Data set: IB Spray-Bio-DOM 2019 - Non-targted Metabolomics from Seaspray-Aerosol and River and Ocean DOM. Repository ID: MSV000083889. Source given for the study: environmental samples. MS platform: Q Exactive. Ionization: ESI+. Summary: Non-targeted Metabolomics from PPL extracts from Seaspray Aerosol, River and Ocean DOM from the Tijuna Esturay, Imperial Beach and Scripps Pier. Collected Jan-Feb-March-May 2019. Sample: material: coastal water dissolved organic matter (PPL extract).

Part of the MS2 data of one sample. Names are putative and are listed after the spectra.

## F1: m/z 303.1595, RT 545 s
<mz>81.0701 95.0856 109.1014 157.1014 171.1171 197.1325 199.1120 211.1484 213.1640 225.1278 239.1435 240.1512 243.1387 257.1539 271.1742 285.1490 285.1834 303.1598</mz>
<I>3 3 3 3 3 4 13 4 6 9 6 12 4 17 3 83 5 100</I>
<label>"" "" "" "" "" "C15H17+" "C14H15O+" "C16H19+ loss of C2H4O4" "C16H21+ loss of C2H2O4" "C16H17O+ loss of C2H6O3" "C17H19O+ loss of CH2O2 + H2O" "C17H20O+•" "C16H19O2+ loss of C2H4O2" "C17H21O2+ loss of CH2O2" "" "C18H21O3+ loss of H2O" "" "C18H23O4+ (precursor)"</label>
## F2: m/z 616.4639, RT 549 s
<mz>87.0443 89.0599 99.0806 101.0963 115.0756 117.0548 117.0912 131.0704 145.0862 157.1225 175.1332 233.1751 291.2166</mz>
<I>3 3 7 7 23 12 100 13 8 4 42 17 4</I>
<label>"" "" "C6H11O+" "C6H13O+" "C6H11O2+" "C5H9O3+" "C6H13O2+" "C6H11O3+" "C7H13O3+" "" "C9H19O3+" "C12H25O4+" "C15H31O5+"</label>
## F3: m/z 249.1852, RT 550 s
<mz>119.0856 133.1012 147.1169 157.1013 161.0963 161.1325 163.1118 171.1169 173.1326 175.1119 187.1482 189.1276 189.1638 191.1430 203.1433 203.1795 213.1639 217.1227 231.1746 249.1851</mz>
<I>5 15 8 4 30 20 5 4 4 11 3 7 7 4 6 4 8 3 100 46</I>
<label>"C9H11+" "" "C11H15+" "" "C11H13O+ loss of C5H12O" "C12H17+ loss of C4H8O2" "C11H15O+ loss of C5H10O" "C13H15+ loss of C3H10O2" "" "C12H15O+ loss of C4H10O" "" "C13H17O+ loss of C3H8O" "C14H21+ loss of C2H4O2" "" "C14H19O+ loss of C2H6O" "" "C16H21+ loss of 2 H2O" "" "C16H23O+ loss of H2O" "C16H25O2+ (precursor)"</label>
## F4: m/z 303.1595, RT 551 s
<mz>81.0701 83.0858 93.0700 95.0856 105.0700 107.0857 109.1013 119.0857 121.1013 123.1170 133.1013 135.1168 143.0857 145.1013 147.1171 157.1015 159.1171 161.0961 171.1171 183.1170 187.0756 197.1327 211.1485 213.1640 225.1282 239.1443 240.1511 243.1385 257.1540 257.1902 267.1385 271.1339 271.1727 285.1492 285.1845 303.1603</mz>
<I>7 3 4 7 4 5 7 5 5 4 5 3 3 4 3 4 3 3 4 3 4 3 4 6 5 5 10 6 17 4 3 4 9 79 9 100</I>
<label>"C6H9+" "" "C7H9+" "C7H11+" "C8H9+" "C8H11+" "C8H13+" "C9H11+" "C9H13+" "C9H15+" "" "" "C11H11+" "C11H13+" "C11H15+" "C12H13+" "" "C11H13O+" "C13H15+" "C14H15+" "C12H11O2+" "C15H17+" "C16H19+ loss of C2H4O4" "C16H21+ loss of C2H2O4" "C16H17O+ loss of C2H6O3" "C17H19O+ loss of CH2O2 + H2O" "C17H20O+•" "C16H19O2+ loss of C2H4O2" "C17H21O2+ loss of CH2O2" "" "C18H19O2+ loss of 2 H2O" "C17H19O3+ loss of CH4O" "" "C18H21O3+ loss of H2O" "" "C18H23O4+ (precursor)"</label>
## F5: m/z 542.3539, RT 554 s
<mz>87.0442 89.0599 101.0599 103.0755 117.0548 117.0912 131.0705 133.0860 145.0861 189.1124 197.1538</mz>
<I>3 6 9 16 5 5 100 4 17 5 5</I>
<label>"" "C4H9O2+" "C5H9O2+" "C5H11O2+" "C5H9O3+" "C6H13O2+" "C6H11O3+" "" "C7H13O3+" "C9H17O4+" "C12H21O2+"</label>
## F6: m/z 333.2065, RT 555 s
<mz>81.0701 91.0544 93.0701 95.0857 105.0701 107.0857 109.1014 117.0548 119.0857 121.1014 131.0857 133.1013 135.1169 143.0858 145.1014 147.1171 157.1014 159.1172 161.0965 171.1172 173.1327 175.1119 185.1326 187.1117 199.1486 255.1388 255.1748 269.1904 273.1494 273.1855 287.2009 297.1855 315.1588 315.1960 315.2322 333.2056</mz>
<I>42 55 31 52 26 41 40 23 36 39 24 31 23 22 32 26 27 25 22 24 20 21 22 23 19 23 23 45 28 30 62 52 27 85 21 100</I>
<label>"C6H9+" "C7H7+" "C7H9+" "C7H11+" "C8H9+" "C8H11+" "C8H13+" "C5H9O3+" "C9H11+" "C9H13+" "C10H11+" "" "C10H15+" "C11H11+" "C11H13+" "C11H15+" "C12H13+" "C12H15+" "C11H13O+" "C13H15+" "C13H17+" "C12H15O+" "C14H17+" "C13H15O+" "C15H19+" "C17H19O2+ loss of C3H10O2" "C18H23O+ loss of C2H6O3" "C19H25O+ loss of CH2O2 + H2O" "C17H21O3+ loss of C3H8O" "C18H25O2+ loss of C2H4O2" "C19H27O2+ loss of CH2O2" "C20H25O2+ loss of 2 H2O" "" "C20H27O3+ loss of H2O" "" "C20H29O4+ (precursor)"</label>
## F7: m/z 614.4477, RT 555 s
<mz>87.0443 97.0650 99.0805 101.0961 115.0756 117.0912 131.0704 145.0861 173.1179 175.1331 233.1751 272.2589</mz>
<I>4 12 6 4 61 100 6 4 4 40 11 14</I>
<label>"C4H7O2+" "C6H9O+" "C6H11O+" "" "C6H11O2+" "C6H13O2+" "C6H11O3+" "C7H13O3+" "" "C9H19O3+" "C12H25O4+" "C16H34NO2+"</label>
## F8: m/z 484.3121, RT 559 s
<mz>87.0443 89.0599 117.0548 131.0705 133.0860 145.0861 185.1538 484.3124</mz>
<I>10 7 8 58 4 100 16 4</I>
<label>"C4H7O2+" "C4H9O2+" "C5H9O3+" "C6H11O3+" "" "C7H13O3+" "C11H21O2+" "C22H46NO10+ (precursor)"</label>
## F9: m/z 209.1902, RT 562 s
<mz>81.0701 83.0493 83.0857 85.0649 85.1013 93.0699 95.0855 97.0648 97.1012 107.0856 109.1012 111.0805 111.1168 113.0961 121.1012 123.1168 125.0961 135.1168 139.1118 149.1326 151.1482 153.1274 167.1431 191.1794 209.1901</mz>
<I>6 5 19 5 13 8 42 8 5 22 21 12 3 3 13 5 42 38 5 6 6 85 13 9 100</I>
<label>"C6H9+" "C5H7O+" "C6H11+" "C5H9O+" "C6H13+" "C7H9+" "C7H11+" "C6H9O+" "C7H13+" "C8H11+" "C8H13+" "C7H11O+ loss of C7H14" "" "" "C9H13+ loss of C5H12O" "C9H15+ loss of C5H10O" "C8H13O+ loss of C6H12" "C10H15+ loss of C4H10O" "C9H15O+ loss of C5H10" "C11H17+ loss of C3H8O" "C11H19+ loss of C3H6O" "C10H17O+ loss of C4H8" "C11H19O+ loss of C3H6" "C14H23+ loss of H2O" "C14H25O+ (precursor)"</label>
## F10: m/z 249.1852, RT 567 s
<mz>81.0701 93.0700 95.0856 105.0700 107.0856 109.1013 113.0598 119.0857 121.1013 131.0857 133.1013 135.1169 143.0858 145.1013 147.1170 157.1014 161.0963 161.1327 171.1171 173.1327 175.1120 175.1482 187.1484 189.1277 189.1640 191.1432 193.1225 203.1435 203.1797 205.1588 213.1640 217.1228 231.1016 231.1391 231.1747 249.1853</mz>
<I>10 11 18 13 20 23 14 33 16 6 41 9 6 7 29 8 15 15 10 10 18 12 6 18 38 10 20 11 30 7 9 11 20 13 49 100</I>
<label>"C6H9+" "C7H9+" "C7H11+" "C8H9+" "C8H11+" "C8H13+" "C6H9O2+" "C9H11+" "C9H13+" "C10H11+" "" "C10H15+" "" "C11H13+" "C11H15+" "" "C11H13O+ loss of C5H12O" "C12H17+ loss of C4H8O2" "C13H15+ loss of C3H10O2" "C13H17+ loss of C3H8O2" "C12H15O+ loss of C4H10O" "C13H19+ loss of C3H6O2" "C14H19+ loss of C2H6O2" "C13H17O+ loss of C3H8O" "C14H21+ loss of C2H4O2" "C13H19O+ loss of C3H6O" "C12H17O2+ loss of C4H8" "C14H19O+ loss of C2H6O" "C15H23+ loss of CH2O2" "C14H21O+ loss of C2H4O" "C16H21+ loss of 2 H2O" "" "" "" "C16H23O+ loss of H2O" "C16H25O2+ (precursor)"</label>
## F11: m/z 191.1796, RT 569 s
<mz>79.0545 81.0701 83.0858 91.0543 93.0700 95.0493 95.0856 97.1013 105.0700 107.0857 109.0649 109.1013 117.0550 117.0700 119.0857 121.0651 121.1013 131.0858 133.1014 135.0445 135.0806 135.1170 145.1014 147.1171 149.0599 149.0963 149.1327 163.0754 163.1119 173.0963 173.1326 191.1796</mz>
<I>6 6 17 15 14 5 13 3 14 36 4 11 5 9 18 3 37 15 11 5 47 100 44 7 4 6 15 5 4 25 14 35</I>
<label>"C6H7+" "C6H9+" "C6H11+" "C7H7+" "C7H9+ loss of C7H14" "" "C7H11+ loss of C7H12" "" "C8H9+ loss of C6H14" "C8H11+ loss of C6H12" "" "C8H13+ loss of C6H10" "" "" "C9H11+ loss of C5H12" "" "C9H13+ loss of C5H10" "" "" "" "" "C10H15+ loss of C4H8" "" "C11H15+ loss of C3H8" "" "" "C11H17+ loss of C3H6" "" "" "" "" "C14H23+ (precursor)"</label>
## F12: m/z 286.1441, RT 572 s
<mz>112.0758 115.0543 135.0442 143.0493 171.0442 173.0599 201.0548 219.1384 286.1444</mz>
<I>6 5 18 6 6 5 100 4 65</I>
<label>"C6H10NO+ (*C(=O)N1CCCCC1)" "C9H7+" "C8H7O2+" "C10H7O+" "C11H7O2+" "C11H9O2+ (*C=CC=Cc1ccc2c(c1)OCO2)" "C12H9O3+ (*C(=O)C=CC=Cc1ccc2c(c1)OCO2)" "" "C17H20NO3+ (precursor)"</label>
## F13: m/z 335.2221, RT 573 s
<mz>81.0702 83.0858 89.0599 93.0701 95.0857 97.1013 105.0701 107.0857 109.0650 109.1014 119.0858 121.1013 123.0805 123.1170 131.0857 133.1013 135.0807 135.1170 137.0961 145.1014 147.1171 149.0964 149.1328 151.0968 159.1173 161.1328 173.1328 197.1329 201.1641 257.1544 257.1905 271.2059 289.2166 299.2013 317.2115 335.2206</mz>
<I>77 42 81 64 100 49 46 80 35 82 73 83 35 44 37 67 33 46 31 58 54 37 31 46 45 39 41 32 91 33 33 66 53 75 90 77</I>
<label>"C6H9+" "" "" "C7H9+" "C7H11+" "" "C8H9+" "C8H11+" "" "C8H13+" "C9H11+" "C9H13+" "" "C9H15+" "C10H11+" "" "C9H11O+" "C10H15+" "" "C11H13+" "C11H15+" "" "" "" "C12H15+" "C12H17+" "C13H17+" "" "C15H21+" "C17H21O2+ loss of C3H10O2" "" "" "C19H29O2+ loss of CH2O2" "C20H27O2+ loss of 2 H2O" "C20H29O3+ loss of H2O" "C20H31O4+ (precursor)"</label>
## F14: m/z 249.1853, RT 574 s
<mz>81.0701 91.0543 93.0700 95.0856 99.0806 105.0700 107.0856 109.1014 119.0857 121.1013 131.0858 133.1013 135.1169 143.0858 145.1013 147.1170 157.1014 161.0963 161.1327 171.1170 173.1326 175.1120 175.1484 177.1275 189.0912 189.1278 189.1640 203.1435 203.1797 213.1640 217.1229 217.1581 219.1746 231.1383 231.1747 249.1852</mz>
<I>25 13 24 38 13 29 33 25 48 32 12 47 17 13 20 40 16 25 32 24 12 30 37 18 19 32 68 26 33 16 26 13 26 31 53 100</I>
<label>"C6H9+" "C7H7+" "C7H9+" "C7H11+" "C6H11O+" "C8H9+" "C8H11+" "C8H13+" "C9H11+" "C9H13+" "C10H11+" "" "C10H15+" "" "C11H13+" "C11H15+" "" "C11H13O+ loss of C5H12O" "C12H17+ loss of C4H8O2" "C13H15+ loss of C3H10O2" "C13H17+ loss of C3H8O2" "C12H15O+ loss of C4H10O" "C13H19+ loss of C3H6O2" "C12H17O+ loss of C4H8O" "" "C13H17O+ loss of C3H8O" "C14H21+ loss of C2H4O2" "C14H19O+ loss of C2H6O" "C15H23+ loss of CH2O2" "C16H21+ loss of 2 H2O" "" "C15H21O+ loss of CH4O" "C15H23O+ loss of CH2O" "" "C16H23O+ loss of H2O" "C16H25O2+ (precursor)"</label>
## F15: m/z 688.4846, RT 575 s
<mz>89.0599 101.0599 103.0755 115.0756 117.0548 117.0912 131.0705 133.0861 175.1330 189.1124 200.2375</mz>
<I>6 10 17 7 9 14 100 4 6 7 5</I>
<label>"C4H9O2+" "C5H9O2+" "C5H11O2+" "C6H11O2+" "C5H9O3+" "C6H13O2+" "C6H11O3+" "" "C9H19O3+" "C9H17O4+" "C13H30N+"</label>
## F16: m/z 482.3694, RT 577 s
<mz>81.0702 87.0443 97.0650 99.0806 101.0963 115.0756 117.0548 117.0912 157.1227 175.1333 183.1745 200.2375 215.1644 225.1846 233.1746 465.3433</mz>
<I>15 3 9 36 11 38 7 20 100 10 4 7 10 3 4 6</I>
<label>"C6H9+" "" "C6H9O+" "C6H11O+" "C6H13O+" "C6H11O2+" "C5H9O3+" "C6H13O2+" "C9H17O2+" "C9H19O3+" "C12H23O+" "C13H30N+" "C12H23O3+" "" "" "C24H49O8+ loss of NH3"</label>
## F17: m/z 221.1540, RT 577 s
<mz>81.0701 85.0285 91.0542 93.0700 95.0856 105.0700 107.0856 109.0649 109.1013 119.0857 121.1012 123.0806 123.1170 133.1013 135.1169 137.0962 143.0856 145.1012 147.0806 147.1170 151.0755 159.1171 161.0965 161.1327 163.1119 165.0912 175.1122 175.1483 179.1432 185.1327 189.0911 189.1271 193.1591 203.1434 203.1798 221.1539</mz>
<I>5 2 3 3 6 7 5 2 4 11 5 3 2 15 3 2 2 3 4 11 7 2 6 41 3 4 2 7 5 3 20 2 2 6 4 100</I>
<label>"C6H9+" "C4H5O2+" "C7H7+" "C7H9+" "C7H11+" "C8H9+" "C8H11+" "C7H9O+" "C8H13+" "C9H11+" "C9H13+" "C8H11O+ loss of C6H10O" "C9H15+ loss of C5H6O2" "" "C10H15+ loss of C4H6O2" "C9H13O+ loss of C5H8O" "C11H11+ loss of C3H10O2" "C11H13+ loss of C3H8O2" "C10H11O+ loss of C4H10O" "C11H15+ loss of C3H6O2" "C9H11O2+ loss of C5H10" "C12H15+ loss of C2H6O2" "C11H13O+ loss of C3H8O" "C12H17+ loss of C2H4O2" "C11H15O+ loss of C3H6O" "C10H13O2+ loss of C4H8" "C12H15O+ loss of C2H6O" "C13H19+ loss of CH2O2" "C12H19O+ loss of C2H2O" "C14H17+ loss of 2 H2O" "" "C13H17O+ loss of CH4O" "C13H21O+ loss of CO" "C14H19O+ loss of H2O" "" "C14H21O2+ (precursor)"</label>
## F18: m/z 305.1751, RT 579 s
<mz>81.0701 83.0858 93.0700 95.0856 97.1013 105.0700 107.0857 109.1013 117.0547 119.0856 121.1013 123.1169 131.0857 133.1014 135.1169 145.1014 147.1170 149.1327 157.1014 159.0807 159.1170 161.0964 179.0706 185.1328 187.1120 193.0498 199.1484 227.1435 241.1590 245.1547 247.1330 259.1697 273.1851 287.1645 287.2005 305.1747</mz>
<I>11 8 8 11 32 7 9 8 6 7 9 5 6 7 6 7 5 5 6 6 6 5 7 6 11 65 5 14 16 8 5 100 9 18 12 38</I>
<label>"C6H9+" "C6H11+" "C7H9+" "C7H11+" "C7H13+" "C8H9+" "C8H11+" "C8H13+" "C5H9O3+" "C9H11+" "C9H13+" "C9H15+" "C10H11+" "" "C10H15+" "C11H13+" "C11H15+" "C11H17+" "C12H13+" "C11H11O+" "C12H15+" "C11H13O+" "C10H11O3+" "C14H17+" "C13H15O+" "C10H9O4+" "C15H19+" "C16H19O+ loss of C2H6O3" "C17H21O+ loss of CH2O2 + H2O" "C16H21O2+ loss of C2H4O2" "C15H19O3+ loss of C3H6O" "C17H23O2+ loss of CH2O2" "" "C18H23O3+ loss of H2O" "" "C18H25O4+ (precursor)"</label>

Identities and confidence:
F1 (303.1595): Ion formula C18H23O4+; adduct and structure open.
F2 (616.4639): PPG (10), CC(O)COC(C)COC(C)COC(C)COC(C)COC(C)COC(C)COC(C)COC(C)COC(C)CO or a close isomer (C30H62O11, [M+NH4]+). Likely class: Organooxygen compounds.
Ranked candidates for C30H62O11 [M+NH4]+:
PPG (10), CC(O)COC(C)COC(C)COC(C)COC(C)COC(C)COC(C)COC(C)COC(C)COC(C)CO, p=47%
CC(O)COC(C)COC(C)COC(C)COC(C)COCC(C)OCC(C)OCC(C)OCC(C)OCC(C)O, p=10%
not listed, p=43%
F3 (249.1852): Ion formula C16H25O2+; adduct and structure open.
F4 (303.1595): Ion formula C18H23O4+; adduct and structure open. Estimated probability 0.99.
F5 (542.3539): Likely formula C25H48O11 ([M+NH4]+, ion C25H52NO11+). Estimated probability 0.93.
F6 (333.2065): Ion formula C20H29O4+; adduct and structure open. Estimated probability 1.00.
F7 (614.4477): Likely formula C30H60O11 ([M+NH4]+, ion C30H64NO11+). Likely class: Organooxygen compounds.
Ranked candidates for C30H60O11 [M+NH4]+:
CC(O)COC(C)COC(C)COC(C)COC(C)COC(C)COC(C)COC(C)COC(C)COCC1CO1 (in silico), p=14%
CC(CO)OCC(C)OCC(C)OCC(C)OCC(C)OCC(C)OCC(C)OCC(C)OCC(C)OCC1CO1 (in silico), p=3%
not listed, p=83%
F8 (484.3121): Likely formula C22H42O10 ([M+NH4]+, ion C22H46NO10+).
Ranked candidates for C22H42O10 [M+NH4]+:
C=CCOCCOCCOCCOCCOCCOCCOCCOCCC(=O)OCC, p=22%
CCOC(=O)CCOCCOCCOCCOCCOCCOCCOC1CCCCO1, p=11%
CCOC(=O)CCOCCOCCOCCOCCOCCOCCC(=O)OC(C)(C)C, p=7%
C=COCCOCCOCCOCCOCCOCCOCCOCCOCCOC=C, p=5%
not listed, p=55%
F9 (209.1902): Ion formula C14H25O+; adduct and structure open. Estimated probability 1.00.
F10 (249.1852): Ion formula C16H25O2+; adduct and structure open.
F11 (191.1796): Ion formula C14H23+; adduct and structure open.
F12 (286.1441): [M+H]+ of Piperine (C17H19NO3); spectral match. O=C(C=CC=Cc1ccc2c(c1)OCO2)N1CCCCC1
F13 (335.2221): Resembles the [M+H-H2O]+ spectrum of 7-hydroxy-10-(hydroxymethyl)-4,8,11,15-tetramethylbicyclo[11.2.0]pentadeca-4,8,14-trien-6-one (CC1=CC(=O)C(O)C(C)=CC(CO)C(C)CC2C=C(C)C2CC1, m/z 301.2162); the precursor differs by +H2O2. Ion formula C20H31O4+. Treat the relationship as a lead only.
F14 (249.1853): Ion formula C16H25O2+; adduct and structure open.
F15 (688.4846): Likely formula C33H66O13 ([M+NH4]+, ion C33H70NO13+).
Ranked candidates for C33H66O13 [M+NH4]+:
CC(O)COC(C)COC(C)COC(C)COC(C)COC(C)COC(C)COC(C)COC(C)COC(C)COC(C)C(=O)O (in silico), p=12%
CC(O)COC(C)COC(C)COC(C)COC(C)COC(C)COC(C)COC(C)COC(C)COC(C)COCCC(=O)O, p=6%
not listed, p=82%
F16 (482.3694): Likely formula C24H48O8 ([M+NH4]+, ion C24H52NO8+).
F17 (221.1540): Ion formula C14H21O2+; adduct and structure open. Estimated probability 1.00.
F18 (305.1751): Ion formula C18H25O4+; adduct and structure open.
